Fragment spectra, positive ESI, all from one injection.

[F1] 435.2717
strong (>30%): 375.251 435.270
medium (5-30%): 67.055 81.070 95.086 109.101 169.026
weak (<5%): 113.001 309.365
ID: Likely formula C23H40O6 ([M+Na]+, ion C23H40NaO6+). tR 405 s.
Peak formulas, by exact mass: 67.055 C5H7+; 81.070 C6H9+; 95.086 C7H11+; 109.101 C8H13+; 375.251 C21H36NaO4+; 435.270 precursor
Structure candidates for C23H40O6 [M+Na]+, most likely first: 2,4-diacetyloxyheptadec-16-enyl acetate, C=CCCCCCCCCCCCC(CC(COC(C)=O)OC(C)=O)OC(C)=O: 24%; other: 76%

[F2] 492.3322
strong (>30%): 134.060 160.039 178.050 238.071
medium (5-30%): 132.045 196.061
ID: Formula only (level 4): ion C28H46NO6+; adduct uncertain. tR 410 s.
Peak formulas, by exact mass: 132.045 C8H6NO+; 134.060 C8H8NO+; 160.039 C9H6NO2+; 178.050 C9H8NO3+; 196.061 C9H10NO4+; 238.071 C11H12NO5+

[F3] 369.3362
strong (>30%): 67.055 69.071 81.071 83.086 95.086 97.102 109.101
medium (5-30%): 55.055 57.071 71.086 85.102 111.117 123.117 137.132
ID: Ion formula C23H45O3+; adduct and structure open. tR 427 s.
Peak formulas, by exact mass: 55.055 C4H7+; 57.071 C4H9+; 67.055 C5H7+; 69.071 C5H9+; 71.086 C5H11+; 81.071 C6H9+; 83.086 C6H11+; 85.102 C6H13+; 95.086 C7H11+; 97.102 C7H13+; 109.101 C8H13+; 111.117 C8H15+; 123.117 C9H15+; 137.132 C10H17+

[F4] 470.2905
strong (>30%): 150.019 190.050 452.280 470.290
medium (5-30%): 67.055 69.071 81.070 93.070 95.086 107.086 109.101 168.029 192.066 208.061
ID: Best ion formula, uncertain: C28H40NO5+. tR 420 s.
Peak formulas, by exact mass: 67.055 C5H7+; 69.071 C5H9+; 81.070 C6H9+; 93.070 C7H9+; 95.086 C7H11+; 107.086 C8H11+; 109.101 C8H13+; 150.019 C7H4NO3+; 168.029 C7H6NO4+; 190.050 C10H8NO3+; 192.066 C10H10NO3+; 208.061 C10H10NO4+; 452.280 C28H38NO4+; 470.290 precursor

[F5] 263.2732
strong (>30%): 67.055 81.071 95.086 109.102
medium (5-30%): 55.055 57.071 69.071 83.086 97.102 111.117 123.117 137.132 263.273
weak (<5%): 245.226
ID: Ion formula C19H35+; adduct and structure open. tR 401 s.
Peak formulas, by exact mass: 55.055 C4H7+; 57.071 C4H9+; 67.055 C5H7+; 69.071 C5H9+; 81.071 C6H9+; 83.086 C6H11+; 95.086 C7H11+; 97.102 C7H13+; 109.102 C8H13+; 111.117 C8H15+; 123.117 C9H15+; 137.132 C10H17+; 263.273 precursor

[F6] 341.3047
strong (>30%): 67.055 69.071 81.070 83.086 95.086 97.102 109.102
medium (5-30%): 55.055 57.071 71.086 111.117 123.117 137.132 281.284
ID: Ion formula C21H41O3+; adduct and structure open. tR 401 s.
Peak formulas, by exact mass: 55.055 C4H7+; 57.071 C4H9+; 67.055 C5H7+; 69.071 C5H9+; 71.086 C5H11+; 81.070 C6H9+; 83.086 C6H11+; 95.086 C7H11+; 97.102 C7H13+; 109.102 C8H13+; 111.117 C8H15+; 123.117 C9H15+; 137.132 C10H17+; 281.284 C19H37O+
Structure candidates for C21H40O3 [M+H]+, most likely first: (2-heptadec-8-enyl-1,3-dioxolan-4-yl)methanol, CCCCCCCCC=CCCCCCCCC1OCC(CO)O1: 14%; other: 86%

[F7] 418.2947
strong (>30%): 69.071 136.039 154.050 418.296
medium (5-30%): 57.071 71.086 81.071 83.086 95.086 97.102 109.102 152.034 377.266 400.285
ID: Ion formula C25H40NO4+; adduct and structure open. Likely class: Benzene and substituted derivatives. tR 402 s.
Peak formulas, by exact mass: 57.071 C4H9+; 69.071 C5H9+; 71.086 C5H11+; 81.071 C6H9+; 83.086 C6H11+; 95.086 C7H11+; 97.102 C7H13+; 109.102 C8H13+; 136.039 C7H6NO2+; 152.034 C7H6NO3+; 154.050 C7H8NO3+; 400.285 C25H38NO3+; 418.296 precursor

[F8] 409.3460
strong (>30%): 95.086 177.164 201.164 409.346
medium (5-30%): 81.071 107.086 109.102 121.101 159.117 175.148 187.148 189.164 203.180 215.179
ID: Ion formula C29H45O+; adduct and structure open. tR 402 s.
Peak formulas, by exact mass: 81.071 C6H9+; 95.086 C7H11+; 107.086 C8H11+; 109.102 C8H13+; 121.101 C9H13+; 159.117 C12H15+; 175.148 C13H19+; 177.164 C13H21+; 187.148 C14H19+; 189.164 C14H21+; 201.164 C15H21+; 203.180 C15H23+; 215.179 C16H23+; 409.346 precursor

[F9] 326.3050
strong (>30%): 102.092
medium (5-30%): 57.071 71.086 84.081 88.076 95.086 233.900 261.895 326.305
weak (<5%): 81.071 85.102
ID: Ion formula C20H40NO2+; adduct and structure open. tR 401 s.
Peak formulas, by exact mass: 57.071 C4H9+; 71.086 C5H11+; 81.071 C6H9+; 84.081 C5H10N+; 85.102 C6H13+; 88.076 C4H10NO+; 95.086 C7H11+; 102.092 C5H12NO+; 326.305 precursor

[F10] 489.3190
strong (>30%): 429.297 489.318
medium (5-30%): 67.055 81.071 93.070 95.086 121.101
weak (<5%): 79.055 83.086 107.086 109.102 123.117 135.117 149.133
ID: Likely formula C27H46O6 ([M+Na]+, ion C27H46NaO6+). tR 429 s.
Peak formulas, by exact mass: 67.055 C5H7+; 79.055 C6H7+; 81.071 C6H9+; 83.086 C6H11+; 93.070 C7H9+; 95.086 C7H11+; 107.086 C8H11+; 109.102 C8H13+; 121.101 C9H13+; 123.117 C9H15+; 135.117 C10H15+; 149.133 C11H17+; 429.297 C25H42NaO4+; 489.318 precursor

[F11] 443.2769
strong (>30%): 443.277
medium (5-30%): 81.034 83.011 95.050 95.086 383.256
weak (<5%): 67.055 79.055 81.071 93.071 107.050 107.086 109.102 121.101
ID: Likely formula C25H40O5 ([M+Na]+, ion C25H40NaO5+). tR 406 s.
Peak formulas, by exact mass: 67.055 C5H7+; 79.055 C6H7+; 81.034 C5H5O+; 81.071 C6H9+; 83.011 C2H4NaO2+; 93.071 C7H9+; 95.050 C6H7O+; 95.086 C7H11+; 107.050 C7H7O+; 107.086 C8H11+; 109.102 C8H13+; 121.101 C9H13+; 383.256 C23H36NaO3+; 443.277 precursor

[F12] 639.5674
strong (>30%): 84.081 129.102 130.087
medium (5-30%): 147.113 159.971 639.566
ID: Ion formula C38H75N2O5+; adduct and structure open. tR 417 s.
Peak formulas, by exact mass: 84.081 C5H10N+; 129.102 C6H13N2O+; 130.087 C6H12NO2+; 147.113 C6H15N2O2+; 639.566 precursor

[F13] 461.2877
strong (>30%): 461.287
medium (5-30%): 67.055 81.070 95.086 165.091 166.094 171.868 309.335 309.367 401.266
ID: Likely formula C25H42O6 ([M+Na]+, ion C25H42NaO6+). tR 414 s.
Peak formulas, by exact mass: 67.055 C5H7+; 81.070 C6H9+; 95.086 C7H11+; 165.091 C10H13O2+; 401.266 C23H38NaO4+; 461.287 precursor

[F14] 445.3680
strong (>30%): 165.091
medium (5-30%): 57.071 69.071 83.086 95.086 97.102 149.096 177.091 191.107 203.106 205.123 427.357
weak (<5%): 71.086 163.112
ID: Ion formula C29H49O3+; adduct and structure open. Likely class: Prenol lipids. tR 427 s.
Peak formulas, by exact mass: 57.071 C4H9+; 69.071 C5H9+; 71.086 C5H11+; 83.086 C6H11+; 95.086 C7H11+; 97.102 C7H13+; 149.096 C10H13O+; 163.112 C11H15O+; 165.091 C10H13O2+; 177.091 C11H13O2+; 191.107 C12H15O2+; 203.106 C13H15O2+; 205.123 C13H17O2+; 427.357 C29H47O2+

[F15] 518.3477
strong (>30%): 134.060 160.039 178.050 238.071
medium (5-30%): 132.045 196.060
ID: Level 4: C30H48NO6+. tR 414 s.
Peak formulas, by exact mass: 132.045 C8H6NO+; 134.060 C8H8NO+; 160.039 C9H6NO2+; 178.050 C9H8NO3+; 196.060 C9H10NO4+; 238.071 C11H12NO5+

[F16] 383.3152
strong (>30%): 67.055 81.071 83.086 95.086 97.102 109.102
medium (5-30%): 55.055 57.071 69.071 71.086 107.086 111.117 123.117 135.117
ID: Ion formula C23H43O4+; adduct and structure open. tR 423 s.
Peak formulas, by exact mass: 55.055 C4H7+; 57.071 C4H9+; 67.055 C5H7+; 69.071 C5H9+; 71.086 C5H11+; 81.071 C6H9+; 83.086 C6H11+; 95.086 C7H11+; 97.102 C7H13+; 107.086 C8H11+; 109.102 C8H13+; 111.117 C8H15+; 123.117 C9H15+; 135.117 C10H15+

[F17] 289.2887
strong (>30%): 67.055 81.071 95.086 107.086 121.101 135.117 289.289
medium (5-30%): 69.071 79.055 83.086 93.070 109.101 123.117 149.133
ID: Ion formula C21H37+; adduct and structure open. tR 406 s.
Peak formulas, by exact mass: 67.055 C5H7+; 69.071 C5H9+; 79.055 C6H7+; 81.071 C6H9+; 83.086 C6H11+; 93.070 C7H9+; 95.086 C7H11+; 107.086 C8H11+; 109.101 C8H13+; 121.101 C9H13+; 123.117 C9H15+; 135.117 C10H15+; 149.133 C11H17+; 289.289 precursor
Structure candidates for C21H38O [M+H-H2O]+, most likely first: 2-ethyl-3-[(2Z,5Z)-heptadeca-2,5-dienyl]oxirane, CCCCCCCCCCCC=CCC=CCC1OC1CC: 7%; CCC=CCC=CCC=CC(O)CCCCCCCCCC (in silico): 6%; 14-methylicos-3-en-1-yn-5-ol, C#CC=CC(O)CCCCCCCCC(C)CCCCCC: 4%; 19-methylicos-3-en-1-yn-5-ol, C#CC=CC(O)CCCCCCCCCCCCCC(C)C: 3%; other: 80%

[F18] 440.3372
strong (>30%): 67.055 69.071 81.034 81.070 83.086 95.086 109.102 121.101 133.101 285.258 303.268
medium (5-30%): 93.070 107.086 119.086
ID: Ion formula C25H46NO5+; adduct and structure open. Likely class: Fatty Acyls. tR 416 s.
Peak formulas, by exact mass: 67.055 C5H7+; 69.071 C5H9+; 81.034 C5H5O+; 81.070 C6H9+; 83.086 C6H11+; 93.070 C7H9+; 95.086 C7H11+; 107.086 C8H11+; 109.102 C8H13+; 119.086 C9H11+; 121.101 C9H13+; 133.101 C10H13+; 303.268 C21H35O+

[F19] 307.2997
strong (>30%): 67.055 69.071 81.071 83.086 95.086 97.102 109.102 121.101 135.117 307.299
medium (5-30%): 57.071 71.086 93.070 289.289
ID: Ion formula C21H39O+; adduct and structure open. tR 407 s.
Peak formulas, by exact mass: 57.071 C4H9+; 67.055 C5H7+; 69.071 C5H9+; 71.086 C5H11+; 81.071 C6H9+; 83.086 C6H11+; 93.070 C7H9+; 95.086 C7H11+; 97.102 C7H13+; 109.102 C8H13+; 121.101 C9H13+; 135.117 C10H15+; 289.289 C21H37+; 307.299 precursor

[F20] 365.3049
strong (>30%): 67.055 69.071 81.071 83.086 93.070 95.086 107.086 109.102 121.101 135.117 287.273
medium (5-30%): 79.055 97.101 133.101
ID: Ion formula C23H41O3+; adduct and structure open. tR 409 s.
Peak formulas, by exact mass: 67.055 C5H7+; 69.071 C5H9+; 79.055 C6H7+; 81.071 C6H9+; 83.086 C6H11+; 93.070 C7H9+; 95.086 C7H11+; 97.101 C7H13+; 107.086 C8H11+; 109.102 C8H13+; 121.101 C9H13+; 133.101 C10H13+; 135.117 C10H15+; 287.273 C21H35+

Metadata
Species: Homo sapiens
Acquired on: Q Exactive
Run details: material: feces; extract: methanol-water (1:1); method: C18 reverse phase, ESI positive, Q Exactive; clinical group: rheumatoid arthritis; time: visit T3; treatment: anti-inflammatory diet
Dataset: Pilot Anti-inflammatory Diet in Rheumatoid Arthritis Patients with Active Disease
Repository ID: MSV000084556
